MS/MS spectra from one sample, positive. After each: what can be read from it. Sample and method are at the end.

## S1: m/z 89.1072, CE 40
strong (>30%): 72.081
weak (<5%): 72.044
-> The ion is C4H13N2+. It comes off at 343 s.
Candidates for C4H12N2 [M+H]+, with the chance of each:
- Putrescine, NCCCCN, p=14%
- 1,1-Dimethylethylenediamine, CN(C)CCN, p=4%
- 3-aminopropyl(methanidyl)azanium, [CH2-][NH2+]CCCN, p=3%
- other, p=79%

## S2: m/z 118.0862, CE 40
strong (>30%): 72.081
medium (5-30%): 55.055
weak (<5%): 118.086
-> Peaks explained: 72.081 C4H10N+, 55.055 C4H7+. The ion is C5H12NO2+. It comes off at 344 s.

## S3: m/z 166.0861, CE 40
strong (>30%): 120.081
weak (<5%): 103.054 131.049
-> Losses: CH2O2 (formic acid (or H2O + CO)) to 120.081. Diagnostic: 120.081 phenylalanine immonium. C9H11NO2, seen as [M+H]+. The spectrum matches Phenylalanine, C(c1ccccc1)C(N)C(=O)O (MSI level 2). It comes off at 346 s.

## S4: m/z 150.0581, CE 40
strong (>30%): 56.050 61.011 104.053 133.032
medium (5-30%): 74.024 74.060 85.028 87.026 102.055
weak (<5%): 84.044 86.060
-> Fragments: 133.032 C5H9O2S+, 104.053 C4H10NS+, 61.011 C2H5S+, 56.050 C3H6N+. Methionine, C5H11NO2S, [M+H]+, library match (level 2). SMILES CSCCC(N)C(=O)O. It comes off at 348 s.

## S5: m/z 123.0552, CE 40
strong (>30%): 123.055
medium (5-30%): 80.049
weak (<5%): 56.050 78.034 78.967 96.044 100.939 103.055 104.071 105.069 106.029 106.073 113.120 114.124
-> [M+H]+ of C6H6N2O: Nicotinamide, NC(=O)c1cccnc1. Likely class: Pyridines and derivatives. It comes off at 350 s.
Candidates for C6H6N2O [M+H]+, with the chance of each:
- Nicotinamide, NC(=O)c1cccnc1, p=92%
- other, p=8%

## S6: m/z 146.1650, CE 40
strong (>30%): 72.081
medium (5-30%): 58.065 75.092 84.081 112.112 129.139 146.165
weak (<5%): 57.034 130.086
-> Main product ions: 129.139 C7H17N2+, 72.081 C4H10N+. Level 2: spermidine | C7H19N3 | [M+H]+ | NCCCCNCCCN Stereochemistry is not determined. It comes off at 351 s.

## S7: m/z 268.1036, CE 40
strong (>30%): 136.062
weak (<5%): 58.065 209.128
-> Assigned ions: 136.062 C5H6N5+, 58.065 C3H8N+. Tentative composition C10H14N5O4+. It comes off at 353 s.
Candidates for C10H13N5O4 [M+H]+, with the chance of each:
- 2-(hydroxymethyl)-5-(2-imino-1H-purin-9-yl)oxolane-3,4-diol, N=c1nc2c(c[nH]1)ncn2C1OC(CO)C(O)C1O, p=13%
- Adenosine, Nc1ncnc2c1ncn2C1OC(CO)C(O)C1O, p=5%
- other, p=82%

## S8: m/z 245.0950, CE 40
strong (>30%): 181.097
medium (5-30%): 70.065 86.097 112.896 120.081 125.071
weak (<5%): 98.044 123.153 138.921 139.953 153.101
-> Ion C10H17N2O3S+, likely [M+H]+ of C10H16N2O3S; structure open. Likely class: Carboxylic acids and derivatives. It comes off at 356 s.
Candidates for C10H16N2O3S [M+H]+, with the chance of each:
- Cyclo(L-Pro-OMet), C[S+]([O-])CCC1NC(=O)C2CCCN2C1=O, p=48%
- other, p=52%

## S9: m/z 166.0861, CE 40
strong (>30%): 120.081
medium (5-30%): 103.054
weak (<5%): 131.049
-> Peaks explained: 120.081 C8H10N+, 103.054 C8H7+. [M+H]+ of C9H11NO2: Phenylalanine, NC(Cc1ccccc1)C(=O)O. It comes off at 358 s.
Candidates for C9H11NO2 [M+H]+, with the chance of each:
- Phenylalanine, NC(Cc1ccccc1)C(=O)O, p=94%
- other, p=6%

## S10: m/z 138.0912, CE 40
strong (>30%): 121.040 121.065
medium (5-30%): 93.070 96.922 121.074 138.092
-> Fragments: 121.065 C8H9O+, 93.070 C7H9+. The ion is C8H12NO+. It comes off at 358 s.

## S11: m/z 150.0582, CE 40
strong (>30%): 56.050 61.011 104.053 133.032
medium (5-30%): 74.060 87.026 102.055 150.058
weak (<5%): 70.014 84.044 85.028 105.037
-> The precursor loses H3N (ammonia) to 133.032, CH2O2 (formic acid (or H2O + CO)) to 104.053. [M+H]+ of Methionine (C5H11NO2S); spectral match. CSCCC(N)C(=O)O. It comes off at 360 s.

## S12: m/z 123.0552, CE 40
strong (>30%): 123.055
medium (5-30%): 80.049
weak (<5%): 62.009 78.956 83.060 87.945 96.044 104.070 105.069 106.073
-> Assigned ions: 96.044 C5H6NO+, 80.049 C5H6N+. [M+H]+ of C6H6N2O: Nicotinamide, NC(=O)c1cccnc1. Likely class: Pyridines and derivatives. It comes off at 361 s.
Candidates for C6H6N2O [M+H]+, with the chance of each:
- Nicotinamide, NC(=O)c1cccnc1, p=93%
- other, p=7%

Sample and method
Organism or sample type: Mus musculus
MS platform: Thermo Q Exactive Orbitrap
Preparation in this study: T cells washed with saline, extracted in 80% methanol with three freeze-thaw cycles, overnight at -20 C; supernatant analysed by HILIC (XBridge Amide) LC-MS/MS on Q Exactive Orbitrap, polarity switching.
Material: T cells
Extract: 80% methanol
Sample: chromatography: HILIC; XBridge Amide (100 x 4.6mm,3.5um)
